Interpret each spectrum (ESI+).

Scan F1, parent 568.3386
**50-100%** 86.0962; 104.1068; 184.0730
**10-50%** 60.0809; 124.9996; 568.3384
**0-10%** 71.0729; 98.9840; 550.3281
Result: Assigned ions: 184.0730 C5H15NO4P+, 124.9996 C2H6O4P+, 104.1068 C5H14NO+, 86.0962 C5H12N+. Level 3: LPC 22:6 | C30H50NO7P | [M+H]+. RT = 436 s

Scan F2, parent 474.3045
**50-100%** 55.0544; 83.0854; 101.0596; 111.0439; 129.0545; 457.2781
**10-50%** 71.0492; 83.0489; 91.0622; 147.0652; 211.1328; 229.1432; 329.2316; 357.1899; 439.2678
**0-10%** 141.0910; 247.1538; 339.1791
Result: Main product ions: 457.2781 C24H41O8+, 129.0545 C6H9O3+, 111.0439 C6H7O2+, 101.0596 C5H9O2+, 83.0854 C6H11+, 55.0544 C4H7+. Ion C24H44NO8+, likely [M+NH4]+ of C24H40O8; structure open. (p = 0.98). RT = 449 s.
Possible structures for C24H40O8 [M+NH4]+ (probability): O=C1CCCCC(=O)OCCCCCCOC(=O)CCCCC(=O)OCCCCCCO1 (in silico): 0.20; none of these: 0.80

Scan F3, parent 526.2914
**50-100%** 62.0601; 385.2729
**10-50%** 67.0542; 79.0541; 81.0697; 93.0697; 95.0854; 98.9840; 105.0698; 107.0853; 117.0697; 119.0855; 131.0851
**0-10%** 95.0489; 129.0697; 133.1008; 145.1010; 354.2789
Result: Assigned ions: 385.2729 C25H37O3+, 62.0601 C2H8NO+. Lipid: LPE 22:6 (C27H44NO7P, [M+H]+). RT = 435 s

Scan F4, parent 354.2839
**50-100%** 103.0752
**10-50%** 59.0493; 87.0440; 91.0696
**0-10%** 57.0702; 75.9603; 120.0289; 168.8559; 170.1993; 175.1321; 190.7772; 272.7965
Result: Ion C17H40NO6+, likely [M+NH4]+ of C17H36O6; structure open. Class: Organooxygen compounds. (p = 0.91). RT = 425 s.
Possible structures for C17H36O6 [M+NH4]+ (probability): CCCCOCCOCCOCOCCOCCOCCCC: 0.42; none of these: 0.58

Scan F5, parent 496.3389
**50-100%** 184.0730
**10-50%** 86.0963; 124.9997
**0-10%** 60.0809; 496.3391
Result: Lipid: LPC 16:0 (C24H50NO7P, [M+H]+). RT = 448 s

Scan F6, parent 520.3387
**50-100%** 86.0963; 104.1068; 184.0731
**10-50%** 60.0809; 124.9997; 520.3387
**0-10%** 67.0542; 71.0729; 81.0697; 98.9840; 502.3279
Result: Fragments: 184.0731 C5H15NO4P+, 104.1068 C5H14NO+, 86.0963 C5H12N+. [M+H]+ of LPC 18:2, C26H50NO7P (rule-based lipid annotation). RT = 438 s

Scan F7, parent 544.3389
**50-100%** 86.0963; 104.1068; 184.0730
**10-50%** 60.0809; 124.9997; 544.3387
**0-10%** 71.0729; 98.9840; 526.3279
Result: Fragment formulas: 526.3279 C28H49NO6P+, 184.0730 C5H15NO4P+, 124.9997 C2H6O4P+, 104.1068 C5H14NO+, 86.0963 C5H12N+, 60.0809 C3H10N+. Level 3: LPC 20:4 | C28H50NO7P | [M+H]+. The chain is known only by its carbons and double bonds. RT = 439 s

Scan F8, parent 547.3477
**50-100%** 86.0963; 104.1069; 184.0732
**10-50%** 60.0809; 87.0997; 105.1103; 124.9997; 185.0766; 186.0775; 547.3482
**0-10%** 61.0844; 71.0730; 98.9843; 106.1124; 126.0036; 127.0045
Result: Fragments: 184.0732 C5H15NO4P+, 124.9997 C2H6O4P+, 104.1069 C5H14NO+, 98.9843 H4O4P+, 86.0963 C5H12N+, 60.0809 C3H10N+. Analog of LPC 20:3; mass difference +0.9952, +N -CH. That gives C27H51N2O7P ([M+H]+). The link is tentative. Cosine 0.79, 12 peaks. RT = 443 s

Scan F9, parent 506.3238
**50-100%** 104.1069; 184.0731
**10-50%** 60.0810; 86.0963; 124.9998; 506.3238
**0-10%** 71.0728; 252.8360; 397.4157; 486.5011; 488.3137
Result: Fragment formulas: 488.3137 C25H47NO6P+, 184.0731 C5H15NO4P+, 124.9998 C2H6O4P+, 104.1069 C5H14NO+, 86.0963 C5H12N+, 60.0810 C3H10N+. Level 3: LPC 17:2 | C25H48NO7P | [M+H]+. The chain is known only by its carbons and double bonds. RT = 423 s

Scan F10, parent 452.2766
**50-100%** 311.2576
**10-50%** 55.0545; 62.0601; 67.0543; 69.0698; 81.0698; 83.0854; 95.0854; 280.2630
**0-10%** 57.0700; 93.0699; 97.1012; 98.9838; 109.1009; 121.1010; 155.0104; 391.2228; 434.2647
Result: Assigned ions: 311.2576 C19H35O3+, 83.0854 C6H11+, 81.0698 C6H9+, 69.0698 C5H9+, 62.0601 C2H8NO+, 55.0545 C4H7+. Fragments are those of a lysophosphatidylethanolamine. Mass fits LPE 16:1, C21H42NO7P, as [M+H]+. Double-bond position and branching are not determined. RT = 426 s

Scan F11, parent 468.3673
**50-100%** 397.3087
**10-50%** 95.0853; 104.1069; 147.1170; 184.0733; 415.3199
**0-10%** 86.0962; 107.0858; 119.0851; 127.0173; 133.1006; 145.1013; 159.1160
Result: Peaks explained: 415.3199 C27H43O3+, 397.3087 C27H41O2+, 147.1170 C11H15+. Composition C27H50NO5+; not identified further. Class: Steroids and steroid derivatives. (p = 0.99). RT = 422 s

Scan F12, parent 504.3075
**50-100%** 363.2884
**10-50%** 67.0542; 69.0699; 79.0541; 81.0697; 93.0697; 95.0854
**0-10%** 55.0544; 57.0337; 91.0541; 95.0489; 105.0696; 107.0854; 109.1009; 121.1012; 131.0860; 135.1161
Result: Peaks explained: 363.2884 C23H39O3+, 95.0854 C7H11+, 81.0697 C6H9+, 67.0542 C5H7+. Fragments are those of a lysophosphatidylethanolamine. Mass fits LPE 20:3, C25H46NO7P, as [M+H]+. RT = 446 s

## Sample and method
Organism or sample type: Mus musculus
Acquired on: Q Exactive
Preparation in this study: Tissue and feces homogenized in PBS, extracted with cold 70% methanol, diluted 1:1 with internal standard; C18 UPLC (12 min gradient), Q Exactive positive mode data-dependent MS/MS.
Genotype: wild type
Material: liver
Extract: 70% methanol
Title: BAAT knockout mouse metabolome
